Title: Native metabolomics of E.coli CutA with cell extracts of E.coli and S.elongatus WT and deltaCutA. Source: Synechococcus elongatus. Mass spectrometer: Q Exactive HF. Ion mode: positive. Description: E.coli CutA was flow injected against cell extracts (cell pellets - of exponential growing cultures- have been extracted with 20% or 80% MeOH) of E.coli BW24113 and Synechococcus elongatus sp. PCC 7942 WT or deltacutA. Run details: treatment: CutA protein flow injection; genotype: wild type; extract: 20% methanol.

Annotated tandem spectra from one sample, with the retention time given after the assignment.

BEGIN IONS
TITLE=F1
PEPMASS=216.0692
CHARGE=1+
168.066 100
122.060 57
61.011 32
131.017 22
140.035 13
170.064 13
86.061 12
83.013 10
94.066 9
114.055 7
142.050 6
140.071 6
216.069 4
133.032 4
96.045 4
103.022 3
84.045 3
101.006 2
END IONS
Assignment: Ion formula C9H14NO3S+; adduct and structure open. Class: Carboxylic acids and derivatives. Estimated probability 1.00. tR 1.5 min.
Fragment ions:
m/z 61.011 C2H5S+ loss of C7H9NO3
m/z 83.013 C4H3O2+ loss of C5H11NOS
m/z 86.061 C4H8NO+ loss of C5H6O2S
m/z 94.066 C6H8N+ loss of C3H6O3S
m/z 114.055 C5H8NO2+ loss of C4H6OS
m/z 122.060 C7H8NO+ loss of C2H6O2S
m/z 131.017 C5H7O2S+ loss of C4H7NO
m/z 133.032 C5H9O2S+ loss of C4H5NO
m/z 140.035 C6H6NO3+ loss of C3H8S
m/z 140.071 C7H10NO2+ loss of C2H4OS
m/z 142.050 C6H8NO3+ loss of C3H6S
m/z 168.066 C8H10NO3+ loss of CH4S
m/z 170.064 C8H12NOS+ loss of CH2O2
m/z 216.069 C9H14NO3S+ precursor

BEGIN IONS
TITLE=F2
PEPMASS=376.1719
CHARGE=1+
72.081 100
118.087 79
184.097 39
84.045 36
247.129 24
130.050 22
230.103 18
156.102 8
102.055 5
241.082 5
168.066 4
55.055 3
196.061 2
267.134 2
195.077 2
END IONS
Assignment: Likely formula C15H25N3O8 ([M+H]+, ion C15H26N3O8+). Class: Carboxylic acids and derivatives. Estimated probability 0.99. tR 1.7 min.
Possible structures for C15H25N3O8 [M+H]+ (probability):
0.19 CC(C)C(NC(=O)CCC(NC(=O)CCC(N)C(=O)O)C(=O)O)C(=O)O (in silico)
0.81 other
Fragment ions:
m/z 72.081 C4H10N+
m/z 84.045 C4H6NO+
m/z 102.055 C4H8NO2+
m/z 118.087 C5H12NO2+
m/z 130.050 C5H8NO3+
m/z 156.102 C8H14NO2+
m/z 168.066 C8H10NO3+
m/z 184.097 C9H14NO3+ loss of C6H12N2O5
m/z 230.103 C10H16NO5+ loss of C5H10N2O3
m/z 241.082 C10H13N2O5+ loss of C5H13NO3
m/z 247.129 C10H19N2O5+ loss of C5H7NO3

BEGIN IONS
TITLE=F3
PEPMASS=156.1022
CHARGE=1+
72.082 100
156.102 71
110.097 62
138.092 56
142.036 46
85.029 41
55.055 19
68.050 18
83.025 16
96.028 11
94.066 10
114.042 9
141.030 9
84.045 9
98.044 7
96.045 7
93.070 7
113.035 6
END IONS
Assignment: Ion formula C8H14NO2+; adduct and structure open. Estimated probability 0.99. tR 1.4 min.
Fragment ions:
m/z 55.055 C4H7+ loss of C4H7NO2
m/z 68.050 C4H6N+ loss of C4H8O2
m/z 72.082 C4H10N+ loss of C4H4O2
m/z 84.045 C4H6NO+ loss of C4H8O
m/z 85.029 C4H5O2+ loss of C4H9N
m/z 93.070 C7H9+ loss of CH5NO2
m/z 94.066 C6H8N+ loss of C2H6O2
m/z 96.045 C5H6NO+ loss of C3H8O
m/z 110.097 C7H12N+ loss of CH2O2
m/z 138.092 C8H12NO+ loss of H2O
m/z 156.102 C8H14NO2+ precursor

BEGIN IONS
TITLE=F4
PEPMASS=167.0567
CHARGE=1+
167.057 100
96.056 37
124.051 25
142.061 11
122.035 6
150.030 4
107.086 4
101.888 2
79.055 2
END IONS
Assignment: Ion formula C6H7N4O2+; adduct and structure open. Possibly formed in the source. Estimated probability 1.00. tR 2.9 min.
Fragment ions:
m/z 96.056 C4H6N3+ loss of C2HNO2
m/z 122.035 C5H4N3O+ loss of CH3NO
m/z 124.051 C5H6N3O+ loss of HNCO
m/z 150.030 C6H4N3O2+ loss of NH3
m/z 167.057 C6H7N4O2+ precursor

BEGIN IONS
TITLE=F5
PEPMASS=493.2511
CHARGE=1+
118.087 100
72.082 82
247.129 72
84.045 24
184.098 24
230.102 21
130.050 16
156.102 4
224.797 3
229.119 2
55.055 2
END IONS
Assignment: Ion formula C20H37N4O10+; adduct and structure open. Class: Carboxylic acids and derivatives. Estimated probability 0.98. tR 1.3 min.
Fragment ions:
m/z 72.082 C4H10N+
m/z 84.045 C4H6NO+
m/z 118.087 C5H12NO2+
m/z 130.050 C5H8NO3+
m/z 156.102 C8H14NO2+
m/z 184.098 C9H14NO3+
m/z 230.102 C10H16NO5+
m/z 247.129 C10H19N2O5+

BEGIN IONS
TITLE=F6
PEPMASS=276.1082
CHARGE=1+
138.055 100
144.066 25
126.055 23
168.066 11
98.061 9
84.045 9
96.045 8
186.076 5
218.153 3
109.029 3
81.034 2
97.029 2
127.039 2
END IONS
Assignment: Ion formula C11H18NO7+; adduct and structure open. Class: Organooxygen compounds. Estimated probability 1.00. tR 1.6 min.
Fragment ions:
m/z 84.045 C4H6NO+ loss of C7H12O6
m/z 96.045 C5H6NO+ loss of C6H12O6
m/z 98.061 C5H8NO+ loss of C6H10O6
m/z 126.055 C6H8NO2+ loss of C5H10O5
m/z 138.055 C7H8NO2+ loss of C4H10O5
m/z 144.066 C6H10NO3+ loss of C5H8O4
m/z 168.066 C8H10NO3+ loss of C3H8O4
m/z 186.076 C8H12NO4+ loss of C3H6O3

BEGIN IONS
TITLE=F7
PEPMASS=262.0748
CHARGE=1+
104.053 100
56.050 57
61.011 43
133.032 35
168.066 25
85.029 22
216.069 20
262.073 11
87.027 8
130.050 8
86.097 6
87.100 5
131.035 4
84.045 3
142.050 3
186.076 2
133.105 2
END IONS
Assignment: Ion formula C10H16NO5S+; adduct and structure open. Class: Carboxylic acids and derivatives. Estimated probability 0.99. tR 1.5 min.
Possible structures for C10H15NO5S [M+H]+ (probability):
0.05 CSCCC(NC(=O)C1CCC(=O)O1)C(=O)O (in silico)
0.05 CSCCC(NC(=O)C1=COCCO1)C(=O)O
0.04 CSCCC(NC(=O)CCC(=O)C=O)C(=O)O (in silico)
0.86 other
Fragment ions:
m/z 56.050 C3H6N+
m/z 61.011 C2H5S+
m/z 85.029 C4H5O2+ loss of C6H11NO3S
m/z 86.097 C5H12N+ loss of C5H4O5S
m/z 87.027 C4H7S+ loss of C6H9NO5
m/z 104.053 C4H10NS+ loss of C6H6O5
m/z 130.050 C5H8NO3+ loss of C5H8O2S
m/z 131.035 C5H7O4+ loss of C5H9NOS
m/z 133.032 C5H9O2S+ loss of C5H7NO3
m/z 168.066 C8H10NO3+ loss of C2H6O2S
m/z 216.069 C9H14NO3S+ loss of CH2O2
m/z 262.073 C10H16NO5S+ precursor

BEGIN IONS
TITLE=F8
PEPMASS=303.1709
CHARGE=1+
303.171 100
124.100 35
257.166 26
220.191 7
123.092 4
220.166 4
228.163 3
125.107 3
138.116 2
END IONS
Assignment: Ion formula C17H23N2O3+; adduct and structure open. Estimated probability 0.98. tR 2.6 min.
Fragment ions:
m/z 123.092 C7H11N2+ loss of C10H12O3
m/z 125.107 C7H13N2+ loss of C10H10O3
m/z 257.166 C16H21N2O+ loss of CH2O2
m/z 303.171 C17H23N2O3+ precursor

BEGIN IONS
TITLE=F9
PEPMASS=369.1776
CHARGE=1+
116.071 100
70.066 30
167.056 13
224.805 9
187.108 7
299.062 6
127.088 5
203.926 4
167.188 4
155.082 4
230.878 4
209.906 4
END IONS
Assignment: Likely formula C16H24N4O6 ([M+H]+, ion C16H25N4O6+). Estimated probability 0.95. tR 2.0 min.
Possible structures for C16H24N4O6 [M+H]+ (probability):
0.20 CC(NC(=O)C1CCC(=O)N1)C(=O)NC(C)C(=O)N1CCCC1C(=O)O (in silico)
0.80 other
Fragment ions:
m/z 70.066 C4H8N+
m/z 116.071 C5H10NO2+
m/z 155.082 C7H11N2O2+
m/z 187.108 C8H15N2O3+ loss of C8H10N2O3

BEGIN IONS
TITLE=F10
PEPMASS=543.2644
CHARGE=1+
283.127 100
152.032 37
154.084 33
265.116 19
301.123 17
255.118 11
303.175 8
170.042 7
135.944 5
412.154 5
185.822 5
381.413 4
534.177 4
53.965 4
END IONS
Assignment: Ion formula C22H40N4NaO10+; adduct and structure open. Class: Carboxylic acids and derivatives. Estimated probability 0.99. tR 2.1 min.
Fragment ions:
m/z 152.032 C5H7NNaO3+
m/z 154.084 C6H13NNaO2+
m/z 265.116 C11H18N2NaO4+
m/z 283.127 C11H20N2NaO5+

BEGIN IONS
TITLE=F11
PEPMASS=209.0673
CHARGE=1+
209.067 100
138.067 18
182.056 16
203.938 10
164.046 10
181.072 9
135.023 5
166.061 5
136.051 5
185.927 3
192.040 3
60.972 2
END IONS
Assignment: Likely formula C8H8N4O3 ([M+H]+, ion C8H9N4O3+). Class: Pteridines and derivatives. Estimated probability 0.97. tR 2.2 min.
Possible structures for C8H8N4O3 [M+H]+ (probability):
0.21 6,8-dimethyl-1H-pteridine-2,4,7-trione, Cc1nc2c(=O)[nH]c(=O)[nH]c2n(C)c1=O
0.15 6-ethyl-1,8-dihydropteridine-2,4,7-trione, CCc1nc2c(=O)[nH]c(=O)[nH]c2[nH]c1=O
0.07 1,6-dimethyl-8H-pteridine-2,4,7-trione, Cc1nc2c(=O)[nH]c(=O)n(C)c2[nH]c1=O
0.57 other
Fragment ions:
m/z 136.051 C6H6N3O+ loss of C2H3NO2
m/z 138.067 C6H8N3O+ loss of C2HNO2
m/z 164.046 C7H6N3O2+ loss of CH3NO
m/z 166.061 C7H8N3O2+ loss of HNCO
m/z 181.072 C7H9N4O2+ loss of CO
m/z 182.056 C7H8N3O3+ loss of HCN
m/z 192.040 C8H6N3O3+ loss of NH3
m/z 209.067 C8H9N4O3+ precursor

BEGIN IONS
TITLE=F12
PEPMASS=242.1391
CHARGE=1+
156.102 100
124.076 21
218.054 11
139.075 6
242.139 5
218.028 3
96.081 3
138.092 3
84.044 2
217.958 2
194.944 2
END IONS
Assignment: Ion formula C12H20NO4+; adduct and structure open. Estimated probability 1.00. tR 1.6 min.
Fragment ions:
m/z 124.076 C7H10NO+ loss of C5H10O3
m/z 139.075 C8H11O2+ loss of C4H9NO2
m/z 156.102 C8H14NO2+ loss of C4H6O2
m/z 242.139 C12H20NO4+ precursor

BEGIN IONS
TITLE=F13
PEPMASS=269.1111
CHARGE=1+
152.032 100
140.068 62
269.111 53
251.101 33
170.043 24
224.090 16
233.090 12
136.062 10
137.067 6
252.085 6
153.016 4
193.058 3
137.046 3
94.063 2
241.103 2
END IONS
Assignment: Likely formula C10H18N2O5 ([M+Na]+, ion C10H18N2NaO5+). Class: Carboxylic acids and derivatives. Estimated probability 0.98. tR 1.4 min.
Possible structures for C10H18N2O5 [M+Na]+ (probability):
0.09 gamma-glutamylvaline, CC(C)C(NC(=O)CCC(N)C(=O)O)C(=O)O
0.07 CC(C)C(N)C(=O)OC(=O)CCC(N)C(=O)O
0.84 other
Fragment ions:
m/z 140.068 C5H11NNaO2+ loss of C5H7NO3
m/z 152.032 C5H7NNaO3+ loss of C5H11NO2
m/z 153.016 C5H6NaO4+ loss of C5H12N2O
m/z 170.043 C5H9NNaO4+ loss of C5H9NO
m/z 224.090 C9H15NNaO4+ loss of CH3NO
m/z 251.101 C10H16N2NaO4+ loss of H2O
m/z 252.085 C10H15NNaO5+ loss of NH3
m/z 269.111 C10H18N2NaO5+ precursor

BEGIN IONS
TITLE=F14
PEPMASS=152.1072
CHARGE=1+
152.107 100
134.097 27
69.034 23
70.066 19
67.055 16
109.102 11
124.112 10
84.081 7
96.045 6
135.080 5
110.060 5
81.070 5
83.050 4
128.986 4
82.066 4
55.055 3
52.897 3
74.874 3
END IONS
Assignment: Ion formula C9H14NO+; adduct and structure open. Estimated probability 0.99. tR 2.4 min.
Fragment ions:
m/z 55.055 C4H7+ loss of C5H7NO
m/z 67.055 C5H7+ loss of C4H7NO
m/z 69.034 C4H5O+ loss of C5H9N
m/z 70.066 C4H8N+ loss of C5H6O
m/z 81.070 C6H9+ loss of C3H5NO
m/z 82.066 C5H8N+ loss of C4H6O
m/z 83.050 C5H7O+ loss of C4H7N
m/z 84.081 C5H10N+ loss of C4H4O
m/z 96.045 C5H6NO+ loss of C4H8
m/z 109.102 C8H13+ loss of HNCO
m/z 110.060 C6H8NO+ loss of C3H6
m/z 124.112 C8H14N+ loss of CO
m/z 134.097 C9H12N+ loss of H2O
m/z 135.080 C9H11O+ loss of NH3
m/z 152.107 C9H14NO+ precursor

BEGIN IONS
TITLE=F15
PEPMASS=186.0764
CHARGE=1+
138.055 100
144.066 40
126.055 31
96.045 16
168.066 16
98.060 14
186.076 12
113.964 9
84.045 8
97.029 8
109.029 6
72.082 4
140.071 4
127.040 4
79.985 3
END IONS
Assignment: Ion formula C8H12NO4+; adduct and structure open. Class: Organooxygen compounds. Estimated probability 1.00. tR 1.6 min.
Fragment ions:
m/z 72.082 C4H10N+ loss of C4H2O4
m/z 84.045 C4H6NO+ loss of C4H6O3
m/z 96.045 C5H6NO+ loss of C3H6O3
m/z 97.029 C5H5O2+ loss of C3H7NO2
m/z 98.060 C5H8NO+ loss of C3H4O3
m/z 109.029 C6H5O2+ loss of C2H7NO2
m/z 126.055 C6H8NO2+ loss of C2H4O2
m/z 127.040 C6H7O3+ loss of C2H5NO
m/z 138.055 C7H8NO2+ loss of CH4O2
m/z 140.071 C7H10NO2+ loss of CH2O2
m/z 144.066 C6H10NO3+ loss of C2H2O
m/z 168.066 C8H10NO3+ loss of H2O
m/z 186.076 C8H12NO4+ precursor

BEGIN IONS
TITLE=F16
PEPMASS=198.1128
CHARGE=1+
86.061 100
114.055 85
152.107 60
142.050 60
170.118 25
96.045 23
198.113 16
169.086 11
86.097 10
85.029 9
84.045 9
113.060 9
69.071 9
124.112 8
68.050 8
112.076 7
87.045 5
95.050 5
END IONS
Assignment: Ion formula C10H16NO3+; adduct and structure open. Estimated probability 0.99. tR 2.4 min.
Fragment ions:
m/z 68.050 C4H6N+ loss of C6H10O3
m/z 69.071 C5H9+ loss of C5H7NO3
m/z 84.045 C4H6NO+ loss of C6H10O2
m/z 85.029 C4H5O2+ loss of C6H11NO
m/z 86.061 C4H8NO+ loss of C6H8O2
m/z 86.097 C5H12N+ loss of C5H4O3
m/z 87.045 C4H7O2+ loss of C6H9NO
m/z 95.050 C6H7O+ loss of C4H9NO2
m/z 96.045 C5H6NO+ loss of C5H10O2
m/z 112.076 C6H10NO+ loss of C4H6O2
m/z 113.060 C6H9O2+ loss of C4H7NO
m/z 114.055 C5H8NO2+ loss of C5H8O
m/z 124.112 C8H14N+ loss of C2H2O3
m/z 142.050 C6H8NO3+ loss of C4H8
m/z 152.107 C9H14NO+ loss of CH2O2
m/z 169.086 C9H13O3+ loss of CH3N
m/z 170.118 C9H16NO2+ loss of CO
m/z 198.113 C10H16NO3+ precursor

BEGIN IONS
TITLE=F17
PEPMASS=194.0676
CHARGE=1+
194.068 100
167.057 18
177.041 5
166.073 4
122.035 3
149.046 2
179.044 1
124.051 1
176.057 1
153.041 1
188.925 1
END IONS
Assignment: Likely formula C7H7N5O2 ([M+H]+, ion C7H8N5O2+). Class: Pteridines and derivatives. Estimated probability 1.00. tR 1.6 min.
Possible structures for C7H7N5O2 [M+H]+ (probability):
0.43 6-(hydroxymethyl)-2-imino-1H-pteridin-4-ol, N=c1nc(O)c2nc(CO)cnc2[nH]1
0.08 2-amino-3-methyl-5H-pteridine-4,6-dione, Cn1c(N)nc2ncc(=O)[nH]c2c1=O
0.05 2-amino-7-methyl-3,5-dihydropteridine-4,6-dione, Cc1nc2[nH]c(=N)nc(O)c2[nH]c1=O
0.03 2-amino-3-methyl-8H-pteridine-4,7-dione, Cn1c(N)nc2[nH]c(=O)cnc2c1=O
0.41 other
Fragment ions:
m/z 122.035 C5H4N3O+ loss of C2H4N2O
m/z 124.051 C5H6N3O+ loss of C2H2N2O
m/z 149.046 C6H5N4O+ loss of CH3NO
m/z 166.073 C6H8N5O+ loss of CO
m/z 167.057 C6H7N4O2+ loss of HCN
m/z 177.041 C7H5N4O2+ loss of NH3
m/z 194.068 C7H8N5O2+ precursor

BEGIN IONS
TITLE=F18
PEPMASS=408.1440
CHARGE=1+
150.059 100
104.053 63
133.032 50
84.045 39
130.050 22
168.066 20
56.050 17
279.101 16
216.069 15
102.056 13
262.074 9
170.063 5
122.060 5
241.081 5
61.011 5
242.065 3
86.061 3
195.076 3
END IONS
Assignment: Likely formula C15H25N3O8S ([M+H]+, ion C15H26N3O8S+). Class: Carboxylic acids and derivatives. Estimated probability 0.97. tR 1.8 min.
Possible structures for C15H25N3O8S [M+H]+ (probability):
0.23 gamma-Glutamyl-gamma-glutamyl-methionine, CSCCC(NC(=O)CCC(NC(=O)CCC(N)C(=O)O)C(=O)O)C(=O)O
0.03 CSCCC(NC(=O)CCC(N)C(=O)NC(CCC(=O)O)C(=O)O)C(=O)O (in silico)
0.74 other
Fragment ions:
m/z 56.050 C3H6N+
m/z 61.011 C2H5S+
m/z 84.045 C4H6NO+
m/z 102.056 C4H8NO2+
m/z 104.053 C4H10NS+
m/z 122.060 C7H8NO+
m/z 130.050 C5H8NO3+
m/z 133.032 C5H9O2S+
m/z 150.059 C5H12NO2S+
m/z 168.066 C8H10NO3+
m/z 170.063 C8H12NOS+
m/z 216.069 C9H14NO3S+ loss of C6H12N2O5
m/z 262.074 C10H16NO5S+ loss of C5H10N2O3
m/z 279.101 C10H19N2O5S+ loss of C5H7NO3

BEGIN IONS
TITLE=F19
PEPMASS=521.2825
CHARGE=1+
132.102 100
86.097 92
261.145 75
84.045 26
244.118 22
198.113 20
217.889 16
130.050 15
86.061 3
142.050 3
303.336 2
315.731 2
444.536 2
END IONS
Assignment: Ion formula C22H41N4O10+; adduct and structure open. Class: Carboxylic acids and derivatives. Estimated probability 0.99. tR 2.3 min.
Fragment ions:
m/z 84.045 C4H6NO+
m/z 86.097 C5H12N+
m/z 130.050 C5H8NO3+
m/z 132.102 C6H14NO2+
m/z 198.113 C10H16NO3+
m/z 244.118 C11H18NO5+
m/z 261.145 C11H21N2O5+

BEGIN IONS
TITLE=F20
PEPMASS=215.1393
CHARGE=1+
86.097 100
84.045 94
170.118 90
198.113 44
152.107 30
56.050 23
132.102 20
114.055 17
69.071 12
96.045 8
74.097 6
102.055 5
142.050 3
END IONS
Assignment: Likely formula C10H18N2O3 ([M+H]+, ion C10H19N2O3+). Class: Carboxylic acids and derivatives. Estimated probability 0.97. tR 2.1 min.
Possible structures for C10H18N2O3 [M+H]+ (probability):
0.11 CCC(C)C(NC(=O)C=CCN)C(=O)O (in silico)
0.07 CC(C)CC(NC(=O)C=CCN)C(=O)O (in silico)
0.82 other
Fragment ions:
m/z 56.050 C3H6N+ loss of C7H13NO3
m/z 69.071 C5H9+ loss of C5H10N2O3
m/z 74.097 C4H12N+ loss of C6H7NO3
m/z 84.045 C4H6NO+ loss of C6H13NO2
m/z 86.097 C5H12N+ loss of C5H7NO3
m/z 96.045 C5H6NO+ loss of C5H13NO2
m/z 102.055 C4H8NO2+ loss of C6H11NO
m/z 114.055 C5H8NO2+ loss of C5H11NO
m/z 132.102 C6H14NO2+ loss of C4H5NO
m/z 152.107 C9H14NO+ loss of CH5NO2
m/z 170.118 C9H16NO2+ loss of CH3NO
m/z 198.113 C10H16NO3+ loss of NH3

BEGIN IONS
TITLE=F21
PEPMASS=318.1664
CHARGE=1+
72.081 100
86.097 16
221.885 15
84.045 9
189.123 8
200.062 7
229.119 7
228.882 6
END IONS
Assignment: Likely formula C13H23N3O6 ([M+H]+, ion C13H24N3O6+). Estimated probability 0.96. tR 1.3 min.
Fragment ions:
m/z 72.081 C4H10N+
m/z 84.045 C4H6NO+
m/z 86.097 C5H12N+
m/z 189.123 C8H17N2O3+ loss of C5H7NO3
m/z 229.119 C10H17N2O4+ loss of C3H7NO2

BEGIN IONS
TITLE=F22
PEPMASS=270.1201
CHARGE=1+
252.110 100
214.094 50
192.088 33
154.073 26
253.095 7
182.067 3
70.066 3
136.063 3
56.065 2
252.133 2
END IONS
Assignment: Likely formula C10H15N5O4 ([M+H]+, ion C10H16N5O4+). Estimated probability 0.94. tR 1.6 min.
Fragment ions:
m/z 154.073 C5H8N5O+ loss of C5H8O3
m/z 192.088 C8H10N5O+ loss of C2H6O3
m/z 214.094 C7H12N5O3+ loss of C3H4O
m/z 252.110 C10H14N5O3+ loss of H2O

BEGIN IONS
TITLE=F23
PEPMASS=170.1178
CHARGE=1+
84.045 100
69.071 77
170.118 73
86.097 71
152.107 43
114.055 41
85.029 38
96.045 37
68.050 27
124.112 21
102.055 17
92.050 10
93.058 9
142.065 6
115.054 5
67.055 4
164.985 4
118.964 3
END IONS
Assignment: Ion formula C9H16NO2+; adduct and structure open. Estimated probability 0.96. tR 2.1 min.
Fragment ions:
m/z 68.050 C4H6N+ loss of C5H10O2
m/z 69.071 C5H9+ loss of C4H7NO2
m/z 84.045 C4H6NO+ loss of C5H10O
m/z 85.029 C4H5O2+ loss of C5H11N
m/z 86.097 C5H12N+ loss of C4H4O2
m/z 92.050 C6H6N+ loss of C3H10O2
m/z 96.045 C5H6NO+ loss of C4H10O
m/z 102.055 C4H8NO2+ loss of C5H8
m/z 114.055 C5H8NO2+ loss of C4H8
m/z 124.112 C8H14N+ loss of CH2O2
m/z 152.107 C9H14NO+ loss of H2O
m/z 170.118 C9H16NO2+ precursor

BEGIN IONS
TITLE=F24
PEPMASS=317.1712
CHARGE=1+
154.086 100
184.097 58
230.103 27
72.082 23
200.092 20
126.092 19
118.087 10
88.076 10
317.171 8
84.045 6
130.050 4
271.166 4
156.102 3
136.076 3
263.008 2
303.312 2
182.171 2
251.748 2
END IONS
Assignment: Likely formula C14H24N2O6 ([M+H]+, ion C14H25N2O6+). Class: Carboxylic acids and derivatives. Estimated probability 1.00. tR 2.0 min.
Fragment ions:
m/z 72.082 C4H10N+
m/z 84.045 C4H6NO+
m/z 88.076 C4H10NO+
m/z 118.087 C5H12NO2+ loss of C9H13NO4
m/z 126.092 C7H12NO+ loss of C7H13NO5
m/z 154.086 C8H12NO2+ loss of C6H13NO4
m/z 184.097 C9H14NO3+ loss of C5H11NO3
m/z 200.092 C9H14NO4+ loss of C5H11NO2
m/z 230.103 C10H16NO5+ loss of C4H9NO
m/z 317.171 C14H25N2O6+ precursor

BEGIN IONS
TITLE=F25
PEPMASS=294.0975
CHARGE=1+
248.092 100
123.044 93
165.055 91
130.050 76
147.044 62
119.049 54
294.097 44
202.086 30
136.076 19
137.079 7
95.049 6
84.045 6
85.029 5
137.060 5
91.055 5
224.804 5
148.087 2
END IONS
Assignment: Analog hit: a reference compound | O=C(O)C1CCCN1C(Cc1ccc(O)cc1)C(=O)O | [M+H]+ | delta +13.9793 | +O -H2. Ion C14H16NO6+, neutral C14H15NO6. Most simply CH2 oxidized to a carbonyl, position undetermined. The link is tentative. tR 1.8 min.
Fragment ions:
m/z 84.045 C4H6NO+
m/z 119.049 C8H7O+ loss of C6H9NO5
m/z 123.044 C7H7O2+ loss of C7H9NO4
m/z 130.050 C5H8NO3+ loss of C9H8O3
m/z 147.044 C9H7O2+ loss of C5H9NO4
m/z 165.055 C9H9O3+ loss of C5H7NO3
m/z 202.086 C12H12NO2+ loss of C2H4O4
m/z 248.092 C13H14NO4+ loss of CH2O2
m/z 294.097 C14H16NO6+ precursor
